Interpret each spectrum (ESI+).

MsmsSpectrum(id=1, selectedIonMz=197.1182, z="1+", ions=[(106.8884, 424), (107.0856, 727, "C8H11+ (C3H6O3 lost)"), (114.9826, 444), (123.0805, 468, "C8H11O+ (C3H6O2 lost)"), (134.9665, 379), (135.1167, 1737, "C10H15+ (CH2O3 lost)"), (137.0596, 437, "C8H9O2+ (C3H8O lost)"), (137.0957, 447, "C9H13O+ (C2H4O2 lost)"), (151.0759, 847, "C9H11O2+ (C2H6O lost)"), (151.1122, 1107, "C10H15O+ (CH2O2 lost)"), (155.0713, 392), (161.0960, 1254, "C11H13O+ (2 H2O lost)"), (179.1063, 5098, "C11H15O2+ (H2O lost)"), (187.0662, 474), (194.2341, 407), (197.1174, 10000, "C11H17O3+ (precursor)")])
Call: Formula C11H16O3, ion [M+H]+. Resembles Loliolide (CC1(C)CC(O)CC2(C)OC(=O)C=C12) but not peak for peak; possibly an isomer. Compound class: Organoheterocyclic compounds > Benzofurans. Elutes at 70 s.

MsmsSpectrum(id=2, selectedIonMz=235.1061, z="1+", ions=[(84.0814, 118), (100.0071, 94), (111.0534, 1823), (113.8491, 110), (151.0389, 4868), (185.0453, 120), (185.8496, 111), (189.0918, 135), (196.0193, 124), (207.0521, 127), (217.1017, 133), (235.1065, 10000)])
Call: Unknown. Elutes at 87 s.

MsmsSpectrum(id=3, selectedIonMz=227.1756, z="1+", ions=[(68.0625, 100), (90.9764, 133), (100.1117, 6260, "C6H14N+ (C6H9NO2 lost)"), (106.9843, 107), (109.1351, 109), (115.9276, 107), (117.1386, 205), (133.9698, 142), (136.9044, 234), (198.0904, 112), (209.1645, 4304, "C12H21N2O+ (H2O lost)"), (216.8917, 200), (227.1750, 10000, "C12H23N2O2+ (precursor)")])
Call: Composition C12H23N2O2+; not identified further. Elutes at 124 s.

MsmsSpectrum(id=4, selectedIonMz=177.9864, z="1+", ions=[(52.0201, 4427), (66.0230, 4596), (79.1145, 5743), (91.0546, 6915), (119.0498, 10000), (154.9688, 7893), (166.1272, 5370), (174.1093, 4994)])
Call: No annotation. Elutes at 321 s.

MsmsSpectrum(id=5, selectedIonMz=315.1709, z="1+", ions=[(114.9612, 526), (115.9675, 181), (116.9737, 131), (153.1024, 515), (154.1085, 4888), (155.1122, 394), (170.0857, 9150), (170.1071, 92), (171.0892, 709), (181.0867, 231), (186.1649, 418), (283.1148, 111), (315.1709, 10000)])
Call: Not annotated. Elutes at 557 s.

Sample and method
Acquired on: LTQ Orbitrap Elite
Run type: blank
Study: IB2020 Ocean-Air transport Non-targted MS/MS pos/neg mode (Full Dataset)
